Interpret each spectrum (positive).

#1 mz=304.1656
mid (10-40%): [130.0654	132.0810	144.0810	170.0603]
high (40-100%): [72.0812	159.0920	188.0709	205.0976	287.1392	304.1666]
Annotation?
Ion formula C16H22N3O3+; adduct and structure open. Likely class: Carboxylic acids and derivatives. Estimated probability 1.00. tR 144 s.
Fragment ions: 304.1666 = C16H22N3O3+ precursor; 287.1392 = C16H19N2O3+; 205.0976 = C11H13N2O2+; 188.0709 = C11H10NO2+; 170.0603 = C11H8NO+; 159.0920 = C10H11N2+; 144.0810 = C10H10N+; 132.0810 = C9H10N+; 130.0654 = C9H8N+; 72.0812 = C4H10N+

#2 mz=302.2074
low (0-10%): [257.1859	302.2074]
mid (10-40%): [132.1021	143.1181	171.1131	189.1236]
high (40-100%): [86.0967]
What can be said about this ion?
C14H28N3O4+; most likely C14H27N3O4 as [M+H]+. No structure assigned. Estimated probability 0.97. tR 178 s.
Fragment ions: 302.2074 = C14H28N3O4+ precursor; 189.1236 = C8H17N2O3+; 171.1131 = C8H15N2O2+; 143.1181 = C7H15N2O+; 132.1021 = C6H14NO2+; 86.0967 = C5H12N+
Ranked candidates for C14H27N3O4 [M+H]+: CC(C)CC(N)C(=O)NCC(=O)NC(CC(C)C)C(=O)O: 0.13; Leu-Gly-Ile, CCC(C)C(NC(=O)CNC(=O)C(N)CC(C)C)C(=O)O: 0.08; Ile-Gly-Leu, CCC(C)C(N)C(=O)NCC(=O)NC(CC(C)C)C(=O)O: 0.07; Ile-Gly-Ile, CCC(C)C(N)C(=O)NCC(=O)NC(C(=O)O)C(C)CC: 0.05; none of these: 0.67

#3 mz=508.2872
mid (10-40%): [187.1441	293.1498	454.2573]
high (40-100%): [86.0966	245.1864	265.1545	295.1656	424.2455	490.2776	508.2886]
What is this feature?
C22H42N3O10+; most likely C22H41N3O10 as [M+H]+. No structure assigned. Estimated probability 0.96. tR 151 s.
Fragment ions: 508.2886 = C22H42N3O10+ precursor; 490.2776 = C22H40N3O9+; 454.2573 = C22H36N3O7+; 424.2455 = C21H34N3O6+; 265.1545 = C14H21N2O3+; 245.1864 = C12H25N2O3+; 187.1441 = C9H19N2O2+; 86.0966 = C5H12N+

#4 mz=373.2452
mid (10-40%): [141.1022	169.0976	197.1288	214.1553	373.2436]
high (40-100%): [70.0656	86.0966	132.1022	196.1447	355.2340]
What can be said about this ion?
C17H33N4O5+; most likely C17H32N4O5 as [M+H]+. No structure assigned. Estimated probability 0.94. tR 160 s.
Fragment ions: 373.2436 = C17H33N4O5+ precursor; 355.2340 = C17H31N4O4+; 214.1553 = C10H20N3O2+; 197.1288 = C10H17N2O2+; 196.1447 = C10H18N3O+; 169.0976 = C8H13N2O2+; 141.1022 = C7H13N2O+; 132.1022 = C6H14NO2+; 86.0966 = C5H12N+; 70.0656 = C4H8N+

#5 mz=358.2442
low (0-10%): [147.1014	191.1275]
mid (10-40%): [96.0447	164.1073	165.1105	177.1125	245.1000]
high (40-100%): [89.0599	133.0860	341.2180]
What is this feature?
Ion formula C15H36NO8+; adduct and structure open. Likely class: Organooxygen compounds. Estimated probability 1.00. tR 155 s.
Fragment ions: 341.2180 = C15H33O8+; 191.1275 = C9H19O4+; 177.1125 = C8H17O4+; 164.1073 = C10H14NO+; 147.1014 = C7H15O3+; 133.0860 = C6H13O3+; 89.0599 = C4H9O2+

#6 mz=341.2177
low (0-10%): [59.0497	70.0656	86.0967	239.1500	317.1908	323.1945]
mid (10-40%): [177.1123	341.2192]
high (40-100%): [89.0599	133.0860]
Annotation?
C15H33O8+; most likely C15H32O8 as [M+H]+. No structure assigned. Likely class: Organooxygen compounds. Estimated probability 0.97. tR 155 s.
Fragment ions: 341.2192 = C15H33O8+ precursor; 239.1500 = C10H23O6+; 177.1123 = C8H17O4+; 133.0860 = C6H13O3+; 89.0599 = C4H9O2+; 59.0497 = C3H7O+
Ranked candidates for C15H32O8 [M+H]+: CC(O)COCCOCCOCCOCCOCCOCCO: 0.26; COCCOCCOCCOCCOCCOCCOCCO: 0.21; OCCCOCCOCCOCCOCCOCCOCCO: 0.10; CC(CO)OCCOCCOCCOCCOCCOCCO (in silico): 0.08; none of these: 0.35

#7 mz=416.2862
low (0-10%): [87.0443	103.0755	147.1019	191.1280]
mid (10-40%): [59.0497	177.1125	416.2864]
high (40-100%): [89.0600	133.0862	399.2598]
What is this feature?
C18H42NO9+; most likely C18H38O9 as [M+NH4]+. No structure assigned. Likely class: Organooxygen compounds. Estimated probability 0.98. tR 194 s.
Fragment ions: 416.2864 = C18H42NO9+ precursor; 399.2598 = C18H39O9+; 191.1280 = C9H19O4+; 177.1125 = C8H17O4+; 147.1019 = C7H15O3+; 133.0862 = C6H13O3+; 103.0755 = C5H11O2+; 89.0600 = C4H9O2+; 87.0443 = C4H7O2+; 59.0497 = C3H7O+
Ranked candidates for C18H38O9 [M+NH4]+: CC(O)COC(C)COCCOCCOCCOCCOCCOCCO (in silico): 0.13; COCCOCCOCCOCCOCCOCCOCCOCCCO: 0.05; COCCOCCOCCOCCOCCOCCOCCOCCOC: 0.05; CC(CO)OCC(C)OCCOCCOCCOCCOCCOCCO (in silico): 0.03; none of these: 0.74

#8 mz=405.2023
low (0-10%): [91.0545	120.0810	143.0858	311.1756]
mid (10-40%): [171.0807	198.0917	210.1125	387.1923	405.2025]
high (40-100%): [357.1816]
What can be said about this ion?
Ion formula C21H29N2O6+; adduct and structure open. Likely class: Carboxylic acids and derivatives. Estimated probability 0.94. tR 186 s.
Fragment ions: 405.2025 = C21H29N2O6+ precursor; 387.1923 = C21H27N2O5+; 357.1816 = C20H25N2O4+; 311.1756 = C19H23N2O2+; 210.1125 = C11H16NO3+; 198.0917 = C13H12NO+; 171.0807 = C12H11O+; 143.0858 = C11H11+; 120.0810 = C8H10N+; 91.0545 = C7H7+

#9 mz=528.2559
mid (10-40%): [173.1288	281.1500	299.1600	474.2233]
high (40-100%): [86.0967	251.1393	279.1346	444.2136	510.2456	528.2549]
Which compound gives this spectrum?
C24H38N3O10+; most likely C24H37N3O10 as [M+H]+. No structure assigned. Estimated probability 0.98. tR 190 s.
Fragment ions: 528.2549 = C24H38N3O10+ precursor; 510.2456 = C24H36N3O9+; 474.2233 = C24H32N3O7+; 444.2136 = C23H30N3O6+; 299.1600 = C14H23N2O5+; 281.1500 = C14H21N2O4+; 279.1346 = C14H19N2O4+; 251.1393 = C13H19N2O3+; 173.1288 = C8H17N2O2+; 86.0967 = C5H12N+

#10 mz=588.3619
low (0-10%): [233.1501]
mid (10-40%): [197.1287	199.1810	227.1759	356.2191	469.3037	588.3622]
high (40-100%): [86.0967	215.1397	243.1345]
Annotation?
C27H50N5O9+; most likely C27H49N5O9 as [M+H]+. No structure assigned. Likely class: Carboxylic acids and derivatives. Estimated probability 0.97. tR 196 s.
Fragment ions: 588.3622 = C27H50N5O9+ precursor; 469.3037 = C23H41N4O6+; 356.2191 = C17H30N3O5+; 243.1345 = C11H19N2O4+; 233.1501 = C10H21N2O4+; 227.1759 = C12H23N2O2+; 215.1397 = C10H19N2O3+; 199.1810 = C11H23N2O+; 197.1287 = C10H17N2O2+; 86.0967 = C5H12N+

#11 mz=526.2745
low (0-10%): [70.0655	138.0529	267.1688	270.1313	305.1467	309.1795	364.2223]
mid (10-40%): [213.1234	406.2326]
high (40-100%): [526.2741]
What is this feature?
C23H41N3NaO9+; most likely C23H41N3O9 as [M+Na]+. No structure assigned. Likely class: Carboxylic acids and derivatives. Estimated probability 0.99. tR 155 s.
Fragment ions: 526.2741 = C23H41N3NaO9+ precursor; 406.2326 = C19H33N3NaO5+; 364.2223 = C17H31N3NaO4+; 309.1795 = C14H26N2NaO4+; 305.1467 = C14H22N2NaO4+; 270.1313 = C11H21NNaO5+; 267.1688 = C12H24N2NaO3+; 213.1234 = C10H17N2O3+; 138.0529 = C5H9NNaO2+; 70.0655 = C4H8N+

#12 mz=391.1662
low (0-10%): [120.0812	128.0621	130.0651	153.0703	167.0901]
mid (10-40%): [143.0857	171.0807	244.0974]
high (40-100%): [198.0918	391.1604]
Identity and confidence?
Unassigned. tR 185 s.

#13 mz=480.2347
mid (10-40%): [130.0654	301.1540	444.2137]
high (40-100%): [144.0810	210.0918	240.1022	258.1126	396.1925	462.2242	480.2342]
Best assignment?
C23H34N3O8+; most likely C23H33N3O8 as [M+H]+. No structure assigned. Likely class: Carboxylic acids and derivatives. Estimated probability 0.93. tR 192 s.
Fragment ions: 480.2342 = C23H34N3O8+ precursor; 462.2242 = C23H32N3O7+; 444.2137 = C23H30N3O6+; 396.1925 = C22H26N3O4+; 301.1540 = C17H21N2O3+; 258.1126 = C15H16NO3+; 240.1022 = C15H14NO2+; 210.0918 = C14H12NO+; 144.0810 = C10H10N+; 130.0654 = C9H8N+

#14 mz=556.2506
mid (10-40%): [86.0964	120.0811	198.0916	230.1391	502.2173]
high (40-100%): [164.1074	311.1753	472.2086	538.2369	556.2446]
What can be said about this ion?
Unassigned. tR 124 s.

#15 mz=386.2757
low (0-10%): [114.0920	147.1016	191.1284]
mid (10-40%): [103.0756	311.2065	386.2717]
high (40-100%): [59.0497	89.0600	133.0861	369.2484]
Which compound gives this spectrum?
C17H40NO8+; most likely C17H36O8 as [M+NH4]+. No structure assigned. Likely class: Organooxygen compounds. Estimated probability 0.97. tR 203 s.
Fragment ions: 386.2717 = C17H40NO8+ precursor; 369.2484 = C17H37O8+; 311.2065 = C14H31O7+; 191.1284 = C9H19O4+; 147.1016 = C7H15O3+; 133.0861 = C6H13O3+; 103.0756 = C5H11O2+; 89.0600 = C4H9O2+; 59.0497 = C3H7O+

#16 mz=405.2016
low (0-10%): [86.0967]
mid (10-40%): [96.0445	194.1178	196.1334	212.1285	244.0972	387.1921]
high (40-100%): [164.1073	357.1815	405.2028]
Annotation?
Ion formula C21H29N2O6+; adduct and structure open. Estimated probability 0.98. tR 154 s.
Fragment ions: 405.2028 = C21H29N2O6+ precursor; 387.1921 = C21H27N2O5+; 357.1815 = C20H25N2O4+; 244.0972 = C14H14NO3+; 212.1285 = C11H18NO3+; 196.1334 = C11H18NO2+; 194.1178 = C11H16NO2+; 164.1073 = C10H14NO+; 96.0445 = C5H6NO+; 86.0967 = C5H12N+

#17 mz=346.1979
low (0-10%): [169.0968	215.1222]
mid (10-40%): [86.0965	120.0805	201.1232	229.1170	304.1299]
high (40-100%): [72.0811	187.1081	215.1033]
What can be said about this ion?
C15H28N3O6+; most likely C15H27N3O6 as [M+H]+. No structure assigned. Likely class: Polypeptides. Estimated probability 0.96. tR 134 s.
Fragment ions: 215.1033 = C9H15N2O4+; 201.1232 = C9H17N2O3+; 187.1081 = C8H15N2O3+; 169.0968 = C8H13N2O2+; 120.0805 = C8H10N+; 86.0965 = C5H12N+; 72.0811 = C4H10N+
Ranked candidates for C15H27N3O6 [M+H]+: Val-Asp-Ile, CCC(C)C(NC(=O)C(CC(=O)O)NC(=O)C(N)C(C)C)C(=O)O: 0.09; Val-Asp-Leu, CC(C)CC(NC(=O)C(CC(=O)O)NC(=O)C(N)C(C)C)C(=O)O: 0.07; none of these: 0.84

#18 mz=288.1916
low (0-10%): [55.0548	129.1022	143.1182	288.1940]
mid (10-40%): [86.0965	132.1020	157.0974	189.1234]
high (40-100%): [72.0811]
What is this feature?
C13H26N3O4+; most likely C13H25N3O4 as [M+H]+. No structure assigned. Likely class: Polypeptides. Estimated probability 1.00. tR 133 s.
Fragment ions: 288.1940 = C13H26N3O4+ precursor; 189.1234 = C8H17N2O3+; 157.0974 = C7H13N2O2+; 143.1182 = C7H15N2O+; 132.1020 = C6H14NO2+; 129.1022 = C6H13N2O+; 86.0965 = C5H12N+; 72.0811 = C4H10N+; 55.0548 = C4H7+
Ranked candidates for C13H25N3O4 [M+H]+: Val-Gly-Ile, CCC(C)C(NC(=O)CNC(=O)C(N)C(C)C)C(=O)O: 0.36; Val-Gly-Leu, CC(C)CC(NC(=O)CNC(=O)C(N)C(C)C)C(=O)O: 0.09; none of these: 0.55

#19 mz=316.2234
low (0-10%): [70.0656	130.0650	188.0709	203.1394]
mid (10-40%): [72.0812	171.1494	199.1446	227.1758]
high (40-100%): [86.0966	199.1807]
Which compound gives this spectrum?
C15H30N3O4+; most likely C15H29N3O4 as [M+H]+. No structure assigned. Estimated probability 0.96. tR 110 s.
Fragment ions: 227.1758 = C12H23N2O2+; 203.1394 = C9H19N2O3+; 199.1807 = C11H23N2O+; 199.1446 = C10H19N2O2+; 171.1494 = C9H19N2O+; 130.0650 = C9H8N+; 86.0966 = C5H12N+; 72.0812 = C4H10N+; 70.0656 = C4H8N+

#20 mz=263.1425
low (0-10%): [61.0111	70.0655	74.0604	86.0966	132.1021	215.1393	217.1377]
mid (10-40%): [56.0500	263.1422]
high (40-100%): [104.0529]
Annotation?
C11H23N2O3S+; most likely C11H22N2O3S as [M+H]+. No structure assigned. Likely class: Carboxylic acids and derivatives. Estimated probability 1.00. tR 110 s.
Fragment ions: 263.1422 = C11H23N2O3S+ precursor; 215.1393 = C10H19N2O3+; 132.1021 = C6H14NO2+; 104.0529 = C4H10NS+; 86.0966 = C5H12N+; 70.0655 = C4H8N+; 61.0111 = C2H5S+; 56.0500 = C3H6N+
Ranked candidates for C11H22N2O3S [M+H]+: methionylisoleucine, CCC(C)C(NC(=O)C(N)CCSC)C(=O)O: 0.42; Met-Leu, CSCCC(N)C(=O)NC(CC(C)C)C(=O)O: 0.17; none of these: 0.41

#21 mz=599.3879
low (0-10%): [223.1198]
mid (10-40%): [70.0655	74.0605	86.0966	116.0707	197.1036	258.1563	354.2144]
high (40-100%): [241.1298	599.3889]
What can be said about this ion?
C27H51N8O7+; most likely C27H50N8O7 as [M+H]+. No structure assigned. Likely class: Polypeptides. Estimated probability 1.00. tR 160 s.
Fragment ions: 599.3889 = C27H51N8O7+ precursor; 354.2144 = C16H28N5O4+; 258.1563 = C10H20N5O3+; 241.1298 = C10H17N4O3+; 223.1198 = C10H15N4O2+; 197.1036 = C8H13N4O2+; 116.0707 = C5H10NO2+; 86.0966 = C5H12N+; 74.0605 = C3H8NO+; 70.0655 = C4H8N+

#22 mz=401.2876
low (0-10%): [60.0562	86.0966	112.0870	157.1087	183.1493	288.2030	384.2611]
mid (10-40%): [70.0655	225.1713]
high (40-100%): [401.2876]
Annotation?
Ion formula C18H37N6O4+; adduct and structure open. Likely class: Polypeptides. Estimated probability 1.00. tR 105 s.
Fragment ions: 401.2876 = C18H37N6O4+ precursor; 384.2611 = C18H34N5O4+; 288.2030 = C12H26N5O3+; 225.1713 = C11H21N4O+; 183.1493 = C10H19N2O+; 157.1087 = C6H13N4O+; 112.0870 = C5H10N3+; 86.0966 = C5H12N+; 70.0655 = C4H8N+

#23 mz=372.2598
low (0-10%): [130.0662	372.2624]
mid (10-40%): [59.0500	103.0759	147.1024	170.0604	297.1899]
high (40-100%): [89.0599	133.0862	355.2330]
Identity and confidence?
C16H38NO8+; most likely C16H34O8 as [M+NH4]+. No structure assigned. Likely class: Organooxygen compounds. Estimated probability 0.95. tR 177 s.
Fragment ions: 372.2624 = C16H38NO8+ precursor; 355.2330 = C16H35O8+; 147.1024 = C7H15O3+; 133.0862 = C6H13O3+; 103.0759 = C5H11O2+; 89.0599 = C4H9O2+; 59.0500 = C3H7O+
Ranked candidates for C16H34O8 [M+NH4]+: COCCOCCOCCOCCOCCOCCOCCOC: 0.08; CC(O)COC(C)COCCOCCOCCOCCOCCO (in silico): 0.06; OCCCOCCOCCOCCOCCOCCOCCCO: 0.04; none of these: 0.82

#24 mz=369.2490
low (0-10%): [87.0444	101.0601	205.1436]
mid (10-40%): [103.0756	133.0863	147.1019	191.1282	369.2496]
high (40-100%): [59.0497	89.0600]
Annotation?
C17H37O8+; most likely C17H36O8 as [M+H]+. No structure assigned. Likely class: Organooxygen compounds. Estimated probability 0.98. tR 206 s.
Fragment ions: 369.2496 = C17H37O8+ precursor; 205.1436 = C10H21O4+; 191.1282 = C9H19O4+; 147.1019 = C7H15O3+; 133.0863 = C6H13O3+; 103.0756 = C5H11O2+; 101.0601 = C5H9O2+; 89.0600 = C4H9O2+; 87.0444 = C4H7O2+; 59.0497 = C3H7O+

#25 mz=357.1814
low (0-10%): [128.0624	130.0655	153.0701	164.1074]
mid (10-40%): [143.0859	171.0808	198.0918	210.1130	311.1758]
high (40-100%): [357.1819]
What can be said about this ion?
Ion formula C20H25N2O4+; adduct and structure open. Likely class: Carboxylic acids and derivatives. Estimated probability 0.99. tR 182 s.
Fragment ions: 357.1819 = C20H25N2O4+ precursor; 311.1758 = C19H23N2O2+; 210.1130 = C11H16NO3+; 198.0918 = C13H12NO+; 171.0808 = C12H11O+; 164.1074 = C10H14NO+; 153.0701 = C12H9+; 143.0859 = C11H11+; 130.0655 = C9H8N+

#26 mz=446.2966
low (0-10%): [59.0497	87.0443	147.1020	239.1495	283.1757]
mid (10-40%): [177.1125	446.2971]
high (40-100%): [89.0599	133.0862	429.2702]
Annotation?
C19H44NO10+; most likely C19H40O10 as [M+NH4]+. No structure assigned. Likely class: Organooxygen compounds. Estimated probability 0.99. tR 184 s.
Fragment ions: 446.2971 = C19H44NO10+ precursor; 429.2702 = C19H41O10+; 177.1125 = C8H17O4+; 133.0862 = C6H13O3+; 89.0599 = C4H9O2+; 87.0443 = C4H7O2+; 59.0497 = C3H7O+
Ranked candidates for C19H40O10 [M+NH4]+: CC(O)COCCOCCOCCOCCOCCOCCOCCOCCO: 0.27; CC(CO)OCCOCCOCCOCCOCCOCCOCCOCCO (in silico): 0.09; nonaethylene glycol monomethyl ether, COCCOCCOCCOCCOCCOCCOCCOCCOCCO: 0.07; OCCCOCCOCCOCCOCCOCCOCCOCCOCCO (in silico): 0.04; none of these: 0.53

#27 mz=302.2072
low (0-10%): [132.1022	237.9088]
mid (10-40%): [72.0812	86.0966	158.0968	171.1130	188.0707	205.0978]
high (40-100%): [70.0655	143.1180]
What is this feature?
C14H28N3O4+; most likely C14H27N3O4 as [M+H]+. No structure assigned. Estimated probability 0.93. tR 124 s.
Fragment ions: 171.1130 = C8H15N2O2+; 158.0968 = C11H12N+; 143.1180 = C7H15N2O+; 132.1022 = C6H14NO2+; 86.0966 = C5H12N+; 72.0812 = C4H10N+; 70.0655 = C4H8N+
Ranked candidates for C14H27N3O4 [M+H]+: Ala-Val-Ile, CCC(C)C(NC(=O)C(NC(=O)C(C)N)C(C)C)C(=O)O: 0.17; Ala-Val-Leu, CC(C)CC(NC(=O)C(NC(=O)C(C)N)C(C)C)C(=O)O: 0.12; none of these: 0.71

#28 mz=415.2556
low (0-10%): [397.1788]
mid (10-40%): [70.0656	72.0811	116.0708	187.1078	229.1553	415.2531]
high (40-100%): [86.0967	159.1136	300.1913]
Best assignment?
C19H35N4O6+; most likely C19H34N4O6 as [M+H]+. No structure assigned. Estimated probability 0.99. tR 169 s.
Fragment ions: 415.2531 = C19H35N4O6+ precursor; 300.1913 = C14H26N3O4+; 229.1553 = C11H21N2O3+; 187.1078 = C8H15N2O3+; 159.1136 = C7H15N2O2+; 116.0708 = C5H10NO2+; 86.0967 = C5H12N+; 72.0811 = C4H10N+; 70.0656 = C4H8N+

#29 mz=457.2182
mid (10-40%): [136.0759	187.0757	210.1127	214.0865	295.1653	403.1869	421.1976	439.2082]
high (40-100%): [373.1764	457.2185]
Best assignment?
C21H33N2O9+; most likely C21H32N2O9 as [M+H]+. No structure assigned. Likely class: Carboxylic acids and derivatives. Estimated probability 0.93. tR 117 s.
Fragment ions: 457.2185 = C21H33N2O9+ precursor; 439.2082 = C21H31N2O8+; 421.1976 = C21H29N2O7+; 403.1869 = C21H27N2O6+; 373.1764 = C20H25N2O5+; 295.1653 = C15H23N2O4+; 214.0865 = C13H12NO2+; 210.1127 = C11H16NO3+; 187.0757 = C12H11O2+; 136.0759 = C8H10NO+

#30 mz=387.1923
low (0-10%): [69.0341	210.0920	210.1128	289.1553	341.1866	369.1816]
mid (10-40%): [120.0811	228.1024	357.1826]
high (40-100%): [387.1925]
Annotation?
Ion formula C21H27N2O5+; adduct and structure open. Estimated probability 0.99. tR 183 s.
Fragment ions: 387.1925 = C21H27N2O5+ precursor; 369.1816 = C21H25N2O4+; 357.1826 = C20H25N2O4+; 341.1866 = C20H25N2O3+; 289.1553 = C16H21N2O3+; 228.1024 = C14H14NO2+; 210.1128 = C11H16NO3+; 210.0920 = C14H12NO+; 120.0811 = C8H10N+; 69.0341 = C4H5O+

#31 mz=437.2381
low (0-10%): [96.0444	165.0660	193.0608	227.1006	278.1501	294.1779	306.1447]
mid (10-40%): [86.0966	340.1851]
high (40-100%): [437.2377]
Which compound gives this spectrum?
C19H34N4NaO6+; most likely C19H34N4O6 as [M+Na]+. No structure assigned. Estimated probability 0.99. tR 168 s.
Fragment ions: 437.2377 = C19H34N4NaO6+ precursor; 340.1851 = C14H27N3NaO5+; 278.1501 = C14H20N3O3+; 227.1006 = C8H16N2NaO4+; 193.0608 = C9H9N2O3+; 165.0660 = C8H9N2O2+; 96.0444 = C5H6NO+; 86.0966 = C5H12N+
Ranked candidates for C19H34N4O6 [M+Na]+: CCC(C)C(NC(=O)C(NC(=O)C(N)CO)C(C)C)C(=O)N1CCCC1C(=O)O (in silico): 0.11; CC(C)CC(NC(=O)C(NC(=O)C(N)CO)C(C)C)C(=O)N1CCCC1C(=O)O (in silico): 0.04; none of these: 0.85

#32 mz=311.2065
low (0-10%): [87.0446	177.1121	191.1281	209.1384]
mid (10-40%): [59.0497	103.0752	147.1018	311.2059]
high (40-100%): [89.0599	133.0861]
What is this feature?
C14H31O7+; most likely C14H30O7 as [M+H]+. No structure assigned. Likely class: Organooxygen compounds. Estimated probability 0.99. tR 161 s.
Fragment ions: 311.2059 = C14H31O7+ precursor; 209.1384 = C9H21O5+; 191.1281 = C9H19O4+; 177.1121 = C8H17O4+; 147.1018 = C7H15O3+; 133.0861 = C6H13O3+; 103.0752 = C5H11O2+; 89.0599 = C4H9O2+; 59.0497 = C3H7O+
Ranked candidates for C14H30O7 [M+H]+: CC(O)COC(C)COCCOCCOCCOCCO (in silico): 0.08; CC(CO)OCC(C)OCCOCCOCCOCCO (in silico): 0.07; CC(O)COCCOCCOCCOCCOCC(C)O (in silico): 0.03; none of these: 0.82

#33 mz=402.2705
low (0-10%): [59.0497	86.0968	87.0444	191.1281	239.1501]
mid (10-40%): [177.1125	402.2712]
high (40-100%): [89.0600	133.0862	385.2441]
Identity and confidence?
C17H40NO9+; most likely C17H36O9 as [M+NH4]+. No structure assigned. Likely class: Organooxygen compounds. Estimated probability 0.94. tR 172 s.
Fragment ions: 402.2712 = C17H40NO9+ precursor; 385.2441 = C17H37O9+; 191.1281 = C9H19O4+; 177.1125 = C8H17O4+; 133.0862 = C6H13O3+; 89.0600 = C4H9O2+; 87.0444 = C4H7O2+; 59.0497 = C3H7O+
Ranked candidates for C17H36O9 [M+NH4]+: COCCOCCOCCOCCOCCOCCOCCOCCO: 0.23; OCCOCCOCCOCCCOCCOCCOCCOCCO (in silico): 0.06; OCCOCCOCCCOCCOCCOCCOCCOCCO (in silico): 0.03; none of these: 0.68

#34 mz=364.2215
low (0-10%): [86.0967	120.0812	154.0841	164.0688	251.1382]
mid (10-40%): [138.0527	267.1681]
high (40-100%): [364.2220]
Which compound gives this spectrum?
C17H31N3NaO4+; most likely C17H31N3O4 as [M+Na]+. No structure assigned. Estimated probability 0.92. tR 153 s.
Fragment ions: 364.2220 = C17H31N3NaO4+ precursor; 267.1681 = C12H24N2NaO3+; 164.0688 = C7H11NNaO2+; 154.0841 = C6H13NNaO2+; 138.0527 = C5H9NNaO2+; 86.0967 = C5H12N+

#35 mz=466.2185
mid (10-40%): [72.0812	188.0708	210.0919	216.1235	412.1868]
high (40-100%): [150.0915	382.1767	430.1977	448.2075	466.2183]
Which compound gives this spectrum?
C22H32N3O8+; most likely C22H31N3O8 as [M+H]+. No structure assigned. Likely class: Carboxylic acids and derivatives. Estimated probability 0.93. tR 138 s.
Fragment ions: 466.2183 = C22H32N3O8+ precursor; 448.2075 = C22H30N3O7+; 430.1977 = C22H28N3O6+; 412.1868 = C22H26N3O5+; 382.1767 = C21H24N3O4+; 216.1235 = C10H18NO4+; 210.0919 = C14H12NO+; 188.0708 = C11H10NO2+; 150.0915 = C9H12NO+; 72.0812 = C4H10N+
Ranked candidates for C22H31N3O8 [M+H]+: CC(C)C(NCC(=O)C(O)C(O)C(O)CO)C(=O)NC(Cc1c[nH]c2ccccc12)C(=O)O (in silico): 0.08; CC(C)C(NCC1(O)OC(CO)C(O)C1O)C(=O)NC(Cc1c[nH]c2ccccc12)C(=O)O (in silico): 0.05; none of these: 0.87

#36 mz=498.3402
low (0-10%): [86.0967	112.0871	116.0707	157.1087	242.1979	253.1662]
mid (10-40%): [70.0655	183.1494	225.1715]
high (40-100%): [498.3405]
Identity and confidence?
C23H44N7O5+; most likely C23H43N7O5 as [M+H]+. No structure assigned. Likely class: Polypeptides. Estimated probability 0.99. tR 144 s.
Fragment ions: 498.3405 = C23H44N7O5+ precursor; 253.1662 = C12H21N4O2+; 242.1979 = C11H24N5O+; 225.1715 = C11H21N4O+; 183.1494 = C10H19N2O+; 157.1087 = C6H13N4O+; 116.0707 = C5H10NO2+; 112.0871 = C5H10N3+; 86.0967 = C5H12N+; 70.0655 = C4H8N+

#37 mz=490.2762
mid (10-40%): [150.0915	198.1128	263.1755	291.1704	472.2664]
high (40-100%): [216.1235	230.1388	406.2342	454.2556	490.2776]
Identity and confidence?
C22H40N3O9+; most likely C22H39N3O9 as [M+H]+. No structure assigned. Likely class: Carboxylic acids and derivatives. Estimated probability 0.91. tR 134 s.
Fragment ions: 490.2776 = C22H40N3O9+ precursor; 472.2664 = C22H38N3O8+; 454.2556 = C22H36N3O7+; 406.2342 = C21H32N3O5+; 263.1755 = C15H23N2O2+; 230.1388 = C11H20NO4+; 216.1235 = C10H18NO4+; 198.1128 = C10H16NO3+; 150.0915 = C9H12NO+

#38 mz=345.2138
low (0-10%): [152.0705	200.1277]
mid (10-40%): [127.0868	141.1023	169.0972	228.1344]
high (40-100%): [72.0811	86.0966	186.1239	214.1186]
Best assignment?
C15H29N4O5+; most likely C15H28N4O5 as [M+H]+. No structure assigned. Estimated probability 0.97. tR 123 s.
Fragment ions: 228.1344 = C10H18N3O3+; 214.1186 = C9H16N3O3+; 200.1277 = C10H18NO3+; 186.1239 = C8H16N3O2+; 169.0972 = C8H13N2O2+; 152.0705 = C8H10NO2+; 141.1023 = C7H13N2O+; 127.0868 = C6H11N2O+; 86.0966 = C5H12N+; 72.0811 = C4H10N+
Ranked candidates for C15H28N4O5 [M+H]+: Asn-Val-Ile, CCC(C)C(NC(=O)C(NC(=O)C(N)CC(N)=O)C(C)C)C(=O)O: 0.11; Asn-Val-Leu, CC(C)CC(NC(=O)C(NC(=O)C(N)CC(N)=O)C(C)C)C(=O)O: 0.05; none of these: 0.84

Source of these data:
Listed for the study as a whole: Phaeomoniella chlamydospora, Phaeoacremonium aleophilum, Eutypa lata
MS platform: Q Exactive
Material: fungal culture extract
Project: Fungal Siderophores
